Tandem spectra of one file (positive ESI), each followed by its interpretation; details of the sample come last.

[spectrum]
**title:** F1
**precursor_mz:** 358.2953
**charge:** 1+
277.2157 100 = C18H29O2+
309.2416 47 = C19H33O3+
278.2187 24
95.0856 22 = C7H11+
137.0977 19
109.1011 19 = C8H13+
81.0699 17 = C6H9+
165.1274 16 = C11H17O+
83.0865 15 = C6H11+
113.0960 15 = C7H13O+
310.2455 14
121.1013 13 = C9H13+
93.0698 13 = C7H9+
107.0866 11
259.2098 10
135.1185 10
149.1344 9
85.1021 9 = C6H13+
119.0868 9
105.0709 8
175.1505 8
161.1343 8
147.1186 8
249.2248 8
111.0817 7
133.1027 7
97.1021 7 = C7H13+
241.1988 7
Assignment: Likely formula C20H36O4 ([M+NH4]+, ion C20H40NO4+). Confidence 0.96. Observed at 336 s.
Chance of each structure for C20H36O4 [M+NH4]+: dimethyl (E)-octadec-9-enedioate, COC(=O)CCCCCCCC=CCCCCCCCC(=O)OC (10%) | something else (90%)

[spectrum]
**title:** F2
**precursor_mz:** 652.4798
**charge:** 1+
337.2734 100 = C21H37O3+
585.4145 75 = C36H57O6+
137.0597 75 = C8H9O2+
267.1587 70 = C15H23O4+
249.1483 44 = C15H21O3+
586.4177 32
338.2766 26
95.0855 19 = C7H11+
81.0700 19 = C6H9+
323.1852 18 = C18H27O5+
107.0854 15 = C8H11+
203.1432 13 = C14H19O+
268.1618 12
109.1011 11 = C8H13+
175.1480 11 = C13H19+
221.1546 10 = C14H21O2+
111.0441 10 = C6H7O2+
617.4424 10 = C37H61O7+
213.1275 9 = C15H17O+
250.1514 8
83.0864 8 = C6H11+
138.0630 8
87.0442 7 = C4H7O2+
177.0545 7 = C10H9O3+
587.4244 7
185.1322 7 = C14H17+
231.1379 7 = C15H19O2+
93.0699 7 = C7H9+
Assignment: Likely formula C37H62O8 ([M+NH4]+, ion C37H66NO8+). Confidence 0.93. Observed at 355 s.

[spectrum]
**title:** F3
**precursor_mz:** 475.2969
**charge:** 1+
363.1720 100 = C20H28O4P+
251.0465 79 = C12H12O4P+
307.1086 72 = C16H20O4P+
364.1754 26
419.2345 15 = C24H36O4P+
308.1118 13
252.0497 12
420.2386 5
365.1792 3
447.3474 2
252.1219 1
109.1005 1
253.0523 1
448.3497 1
Assignment: Likely formula C28H43O4P ([M+H]+, ion C28H44O4P+). Likely class: Organic phosphoric acids and derivatives. Confidence 0.90. Observed at 355 s.
Chance of each structure for C28H43O4P [M+H]+: bis(2,4-ditert-butylphenyl) hydrogen phosphate, CC(C)(C)c1ccc(OP(=O)(O)Oc2ccc(C(C)(C)C)cc2C(C)(C)C)c(C(C)(C)C)c1 (30%) | bis(2,6-ditert-butylphenyl) hydrogen phosphate, CC(C)(C)c1cccc(C(C)(C)C)c1OP(=O)(O)Oc1c(C(C)(C)C)cccc1C(C)(C)C (7%) | CC(C)(C)CC(C)(C)c1ccc(OP(=O)(O)Oc2ccc(C(C)(C)CC(C)(C)C)cc2)cc1 (4%) | bis(3,5-ditert-butylphenyl) hydrogen phosphate, CC(C)(C)c1cc(OP(=O)(O)Oc2cc(C(C)(C)C)cc(C(C)(C)C)c2)cc(C(C)(C)C)c1 (3%) | something else (56%)

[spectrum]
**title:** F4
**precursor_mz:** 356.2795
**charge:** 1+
275.2000 100 = C18H27O2+
307.2258 55 = C19H31O3+
81.0700 45 = C6H9+
109.0647 27 = C7H9O+
276.2035 26
95.0855 25 = C7H11+
147.1168 22 = C11H15+
133.1011 22 = C10H13+
83.0856 20 = C6H11+
119.0855 18 = C9H11+
121.1011 17 = C9H13+
107.0854 16 = C8H11+
308.2294 16
163.1118 15 = C11H15O+
93.0699 15 = C7H9+
145.1010 14 = C11H13+
105.0698 14 = C8H9+
149.0961 14 = C10H13O+
109.1011 13 = C8H13+
257.1896 13 = C18H25O+
159.1168 12 = C12H15+
131.0855 12 = C10H11+
79.0543 11 = C6H7+
135.1168 10 = C10H15+
149.1324 10 = C11H17+
165.1274 10 = C11H17O+
91.0541 9 = C7H7+
123.0803 8 = C8H11O+
Assignment: Likely formula C20H34O4 ([M+NH4]+, ion C20H38NO4+). Confidence 0.93. Observed at 330 s.

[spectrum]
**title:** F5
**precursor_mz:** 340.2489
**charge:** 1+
133.1012 100 = C10H13+
151.1118 98 = C10H15O+
109.1011 56 = C8H13+
275.2001 55 = C18H27O2+
125.0961 47 = C8H13O+
81.0700 38 = C6H9+
107.0856 37 = C8H11+
95.0856 34 = C7H11+
93.0700 28 = C7H9+
123.1168 26 = C9H15+
105.0699 24 = C8H9+
307.2267 24
183.1384 22 = C11H19O2+
83.0856 21 = C6H11+
91.0543 21 = C7H7+
293.2155 19
137.0963 19 = C9H13O+
97.1012 17 = C7H13+
121.1028 17
119.0856 17 = C9H11+
95.0491 16 = C6H7O+
163.1118 16 = C11H15O+
149.0963 15 = C10H13O+
179.1069 14 = C11H15O2+
123.0803 13 = C8H11O+
135.1168 13 = C10H15+
79.0544 12 = C6H7+
145.1012 12 = C11H13+
Assignment: Likely formula C19H30O4 ([M+NH4]+, ion C19H34NO4+). Confidence 0.94. Observed at 327 s.

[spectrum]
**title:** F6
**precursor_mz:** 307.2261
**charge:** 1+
275.2001 100 = C18H27O2+
81.0700 89 = C6H9+
105.0699 72 = C8H9+
133.1012 64 = C10H13+
97.0648 62 = C6H9O+
119.0855 50 = C9H11+
93.0699 49 = C7H9+
95.0855 45 = C7H11+
91.0542 40 = C7H7+
107.0856 37 = C8H11+
159.1169 35 = C12H15+
147.1169 33 = C11H15+
79.0544 33 = C6H7+
135.1168 33 = C10H15+
145.1013 31 = C11H13+
131.0856 31 = C10H11+
219.1745 29 = C15H23O+
107.0492 29 = C7H7O+
276.2037 26
177.1274 25 = C12H17O+
149.0962 24 = C10H13O+
109.0648 24 = C7H9O+
179.1431 21 = C12H19O+
307.2264 21 = C19H31O3+ precursor
121.1011 21 = C9H13+
187.1118 19
149.1324 18 = C11H17+
125.0962 18 = C8H13O+
Assignment: Ion formula C19H31O3+; adduct and structure open. Confidence 1.00. Observed at 328 s.

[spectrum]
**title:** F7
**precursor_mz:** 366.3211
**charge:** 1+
89.0597 100
195.1226 76 = C8H19O5+
133.0858 46
349.2956 25 = C19H41O5+
85.1013 13 = C6H13+
177.1125 12
151.0966 9 = C6H15O4+
196.1288 9
107.0702 8 = C4H11O3+
90.0639 6
181.1249 6
350.3063 6
236.1315 5
95.0864 5 = C7H11+
208.1352 3
97.1016 3
125.1086 3
163.1134 2
81.0704 2
171.1144 2
109.1019 2
134.0904 2
123.1175 2
91.0548 2
107.0866 2
155.1809 2
192.1403 2
254.1416 2
Assignment: Likely formula C19H40O5 ([M+NH4]+, ion C19H44NO5+). Likely class: Organooxygen compounds. Confidence 0.98. Observed at 322 s.
Chance of each structure for C19H40O5 [M+NH4]+: 2-[2-[2-(2-undecoxyethoxy)ethoxy]ethoxy]ethanol, CCCCCCCCCCCOCCOCCOCCOCCO (49%) | something else (51%)

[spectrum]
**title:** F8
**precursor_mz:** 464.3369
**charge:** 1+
250.1436 100 = C14H20NO3+
464.3372 67 = C27H46NO5+ precursor
191.1067 49 = C12H15O2+
232.1334 37 = C14H18NO2+
278.1382 31 = C15H20NO4+
149.0962 25 = C10H13O+
190.1225 25 = C12H16NO+
251.1462 20
306.2063 16 = C18H28NO3+
89.0598 16
133.0856 12
352.2185 11
163.1139 9
337.2788 8
192.1118 7
239.1509 6
233.1385 6
95.0860 4 = C7H11+
279.1440 4
188.1086 4
209.1200 4
97.1018 4
121.1023 3
81.0704 3
169.0276 3
173.0988 3
119.0864 3
145.1028 3
Assignment: Ion formula C27H46NO5+; adduct and structure open. Confidence 0.92. Observed at 350 s.

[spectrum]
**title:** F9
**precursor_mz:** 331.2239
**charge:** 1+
331.2243 100 = C19H32NaO3+ precursor
91.0542 55 = C7H7+
240.2683 34
89.0597 29
151.0966 17
149.0234 13
207.1240 7
133.0874 7
124.0870 7
85.1011 7 = C6H13+
165.1157 4
167.0362 4
241.2741 3
240.2470 2
95.0865 2
107.0709 1
208.1299 1
150.0278 1
92.0580 1
81.0705 1
183.0590 1
85.0974 1
251.9838 1
217.7902 1
210.0257 1
166.0997 1
109.1019 1
Assignment: Ion formula C19H32NaO3+; adduct and structure open. Likely class: Fatty Acyls. This ion alone may not settle the call. Confidence 0.98. Observed at 334 s.

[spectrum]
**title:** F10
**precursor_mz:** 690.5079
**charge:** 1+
575.5031 100
576.5068 53
95.0855 50 = C7H11+
81.0700 41 = C6H9+
109.1012 32 = C8H13+
577.5120 21
549.4985 17 = C32H70O4P+
83.0856 17 = C6H11+
85.1012 15 = C6H13+
97.1012 12 = C7H13+
123.1167 12 = C9H15+
89.0598 12
155.0105 12 = C3H8O5P+
93.0699 9 = C7H9+
133.0857 9
121.1013 9 = C9H13+
263.2364 9 = C18H31O+
447.3556 9
107.0868 8
550.5000 7
135.1167 7 = C10H15+
137.1326 7 = C10H17+
79.0545 7 = C6H7+
87.0441 7 = C4H7O2+
561.4886 7 = C36H65O4+
239.2368 6 = C16H31O+
313.2733 6 = C19H37O3+
102.0686 6
Assignment: Ion formula C37H73NO8P+; adduct and structure open. Likely class: Glycerophospholipids. Confidence 0.96. Observed at 335 s.

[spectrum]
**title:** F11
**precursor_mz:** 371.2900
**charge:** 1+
200.1279 100 = C10H18NO3+
182.1175 81 = C10H16NO2+
136.1120 39 = C9H14N+
155.1066 32 = C9H15O2+
164.1070 29 = C10H14NO+
137.0961 15 = C9H13O+
242.1383 12 = C12H20NO4+
183.1210 12
201.1310 12
109.1011 11 = C8H13+
312.2520 10 = C18H34NO3+
121.1013 7 = C9H13+
95.0855 7 = C7H11+
119.0868 6
137.1152 4
93.0697 4
156.1103 3
165.1111 3
200.1016 3
182.0950 3
313.2604 2
201.1141 2
83.0863 2
138.1007 2
154.1241 2
243.1449 2
134.0972 1
84.0449 1
Assignment: Ion formula C20H39N2O4+; adduct and structure open. Likely class: Fatty Acyls. Confidence 1.00. Observed at 330 s.

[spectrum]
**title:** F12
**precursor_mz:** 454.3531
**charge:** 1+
259.2417 100 = C19H31+
177.1637 36 = C13H21+
260.2450 25
135.1167 25 = C10H15+
189.1637 14 = C14H21+
133.0859 9
125.1325 7 = C9H17+
178.1675 7
331.2635 6
149.1326 5 = C11H17+
163.1503 5
109.1011 5 = C8H13+
203.1792 4 = C15H23+
89.0599 4
95.0864 4
121.1010 3
136.1219 3
259.2041 3
97.1021 3
447.3557 3
81.0708 3
83.0863 3
133.1026 3
123.1183 2
107.0865 2
261.2542 2
332.2715 2
260.2199 1
Assignment: Likely formula C26H44O5 ([M+NH4]+, ion C26H48NO5+). Likely class: Prenol lipids. Confidence 0.95. Observed at 344 s.
Chance of each structure for C26H44O5 [M+NH4]+: CC(C)C1=CC2CCC3C(C)(C(=O)OCCOCCOCCO)CCCC3(C)C2CC1 (in silico) (12%) | something else (88%)

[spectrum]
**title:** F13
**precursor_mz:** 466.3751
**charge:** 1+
89.0598 100
133.0860 67
239.1489 58 = C10H23O6+
237.1119 18
421.3540 18 = C23H49O6+
85.1021 14 = C6H13+
209.1176 14 = C12H17O3+
177.1147 13
422.3625 10
337.2792 9
109.1024 8
293.1786 7
240.1561 7
151.0981 4
447.3548 4
195.1244 4
95.0862 4 = C7H11+
169.0278 4
97.1016 4
81.0706 4
134.0905 3
255.1254 3
177.1002 3
83.0863 3
339.2927 3
271.2662 2
121.1019 2
338.2808 2
Assignment: Likely formula C24H48O7 ([M+NH4]+, ion C24H52NO7+). Likely class: Carboxylic acids and derivatives. Confidence 0.93. Observed at 344 s.

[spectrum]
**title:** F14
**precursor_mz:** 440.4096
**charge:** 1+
440.4095 100 = C27H54NO3+ precursor
340.3210 75 = C21H42NO2+
283.2625 53 = C18H35O2+
102.0913 21 = C5H12NO+
341.3243 19
169.0260 15
313.2732 13 = C19H37O3+
284.2658 12
300.2885 12 = C18H38NO2+
85.0648 7 = C5H9O+
123.1166 6 = C9H15+
95.0855 4 = C7H11+
81.0701 4 = C6H9+
84.0808 4 = C5H10N+
109.1015 3 = C8H13+
83.0856 3 = C6H11+
113.0009 3
370.3693 3 = C23H48NO2+
226.1434 3
301.2979 2
283.2333 2
85.1020 2
89.0606 2
340.2629 2
86.0972 2
335.1727 2
407.2623 2
342.3311 2
Assignment: Likely formula C27H53NO3 ([M+H]+, ion C27H54NO3+). Confidence 0.92. Observed at 329 s.
Chance of each structure for C27H53NO3 [M+H]+: CCCCCCCCCCCCCCCC(=O)OCCN1C(C)(C)CC(O)CC1(C)C (in silico) (20%) | something else (80%)

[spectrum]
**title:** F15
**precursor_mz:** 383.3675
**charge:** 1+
383.3673 100 = C28H47+ precursor
147.1168 86 = C11H15+
161.1325 70 = C12H17+
95.0855 55 = C7H11+
135.1168 53 = C10H15+
109.1011 49 = C8H13+
81.0700 47 = C6H9+
149.1326 34 = C11H17+
175.1480 31 = C13H19+
123.1167 27 = C9H15+
97.1012 24 = C7H13+
133.1011 24 = C10H13+
121.1025 24
83.0857 22 = C6H11+
107.0853 19 = C8H11+
119.0856 19 = C9H11+
105.0699 18 = C8H9+
93.0699 17 = C7H9+
189.1636 17 = C14H21+
215.1799 17 = C16H23+
203.1793 15 = C15H23+
243.2106 15 = C18H27+
162.1362 14
85.1013 12 = C6H13+
163.1481 12 = C12H19+
111.1169 11 = C8H15+
148.1219 11
257.2257 10 = C19H29+
Assignment: Ion formula C28H47+; adduct and structure open. Likely class: Steroids and steroid derivatives. Confidence 1.00. Observed at 367 s.
Chance of each structure: Campesterol, CC(C)C(C)CCC(C)C1CCC2C3CC=C4CC(O)CCC4(C)C3CCC12C as [M+H-H2O]+ (26%) | 6alpha-hydroxycampestanol, CC(C)C(C)CCC(C)C1CCC2C3CC(O)C4CC(O)CCC4(C)C3CCC12C as [M+H-2H2O]+ (4%) | something else (70%)

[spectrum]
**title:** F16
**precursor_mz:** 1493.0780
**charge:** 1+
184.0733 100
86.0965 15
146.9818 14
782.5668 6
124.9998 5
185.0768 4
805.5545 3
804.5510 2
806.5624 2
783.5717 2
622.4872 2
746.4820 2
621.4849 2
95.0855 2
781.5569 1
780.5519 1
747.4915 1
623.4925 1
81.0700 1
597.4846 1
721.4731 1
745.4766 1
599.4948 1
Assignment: No annotation. Observed at 337 s.

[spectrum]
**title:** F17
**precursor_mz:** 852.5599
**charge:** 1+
575.5032 100 = C37H67O4+
576.5066 52
95.0855 32 = C7H11+
81.0700 31 = C6H9+
109.1012 18 = C8H13+
83.0857 11 = C6H11+
123.1167 10 = C9H15+
577.5129 10
85.1013 8 = C6H13+
97.1011 7 = C7H13+
93.0699 7 = C7H9+
107.0855 6 = C8H11+
239.2369 5 = C16H31O+
79.0543 5 = C6H7+
263.2407 4
121.1012 4 = C9H13+
447.3480 4 = C28H47O4+
119.0855 4
133.1012 4
313.2751 3
137.1325 3
135.1169 3
91.0543 3
147.1165 3
105.0698 3
96.0897 2
337.2787 2
161.1344 2
Assignment: Lipid: PI 34:2 (C43H79O13P, [M+NH4]+). Observed at 319 s.

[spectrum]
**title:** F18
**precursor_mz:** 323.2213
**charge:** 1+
291.1948 100 = C18H27O3+
292.1982 25
125.0960 14 = C8H13O+
305.2102 14 = C19H29O3+
223.1328 12 = C13H19O3+
97.1011 12 = C7H13+
107.0855 6 = C8H11+
93.0698 6 = C7H9+
273.1843 6 = C18H25O2+
81.0700 6 = C6H9+
79.0544 5 = C6H7+
119.0855 4 = C9H11+
83.0856 4 = C6H11+
203.1275 4 = C10H19O4+
131.0855 4 = C10H11+
135.0804 4 = C9H11O+
306.2134 4
95.0855 4
105.0698 4
145.1010 3
147.0805 3
121.1011 3
109.1011 3
91.0542 3
95.0491 2
123.0802 2
293.2010 2
237.1517 2
Assignment: Ion formula C19H31O4+; adduct and structure open. Confidence 1.00. Observed at 319 s.

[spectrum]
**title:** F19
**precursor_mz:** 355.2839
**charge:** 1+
355.2819 100 = C21H39O4+ precursor
81.0700 26 = C6H9+
95.0855 24 = C7H11+
263.2364 18 = C18H31O+
109.1011 17 = C8H13+
245.2263 16 = C18H29+
337.2728 12 = C21H37O3+
123.1168 10 = C9H15+
121.1012 9 = C9H13+
133.1010 8 = C10H13+
83.0856 8 = C6H11+
161.1325 8 = C12H17+
107.0855 7 = C8H11+
93.0699 7 = C7H9+
149.1326 7 = C11H17+
135.1167 6 = C10H15+
275.1999 6
163.1480 6 = C12H19+
97.1012 6 = C7H13+
147.1186 6
175.1483 5 = C13H19+
119.0856 5 = C9H11+
264.2401 5
137.1323 4 = C10H17+
105.0699 4 = C8H9+
79.0543 4 = C6H7+
246.2294 4
91.0550 3 = C7H7+
Assignment: [M+H]+ of MG 18:2, C21H38O4; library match, given at the level the spectrum supports. The chain is known only by its carbons and double bonds. Observed at 332 s.

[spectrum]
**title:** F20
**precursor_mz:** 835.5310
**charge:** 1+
575.5031 100 = C37H67O4+
576.5068 46
81.0700 40 = C6H9+
95.0855 40 = C7H11+
109.1012 21 = C8H13+
184.0733 15 = C9H12O4+•
83.0856 14 = C6H11+
123.1167 12 = C9H15+
85.1012 10 = C6H13+
93.0699 10 = C7H9+
577.5149 10
97.1011 9 = C7H13+
79.0543 7 = C6H7+
239.2366 7 = C16H31O+
447.3464 7 = C28H47O4+
107.0856 6 = C8H11+
121.1011 6 = C9H13+
146.9837 5 = C4H4O4P+
137.1341 5
86.0972 5
313.2786 4
135.1183 4
133.1024 4
91.0550 4 = C7H7+
575.4197 4
263.2412 4
119.0869 3
96.0898 3
Assignment: Likely formula C43H79O13P ([M+H]+, ion C43H80O13P+). Likely class: Glycerophospholipids. Confidence 0.97. Observed at 335 s.

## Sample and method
Source: Zea mays with Bacillus subtilis
Acquired on: Q-Exactive
Preparation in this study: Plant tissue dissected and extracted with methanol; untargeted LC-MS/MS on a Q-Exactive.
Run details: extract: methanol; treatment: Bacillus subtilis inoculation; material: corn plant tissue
Dataset: Corn-Bacillus Interaction V
Keywords: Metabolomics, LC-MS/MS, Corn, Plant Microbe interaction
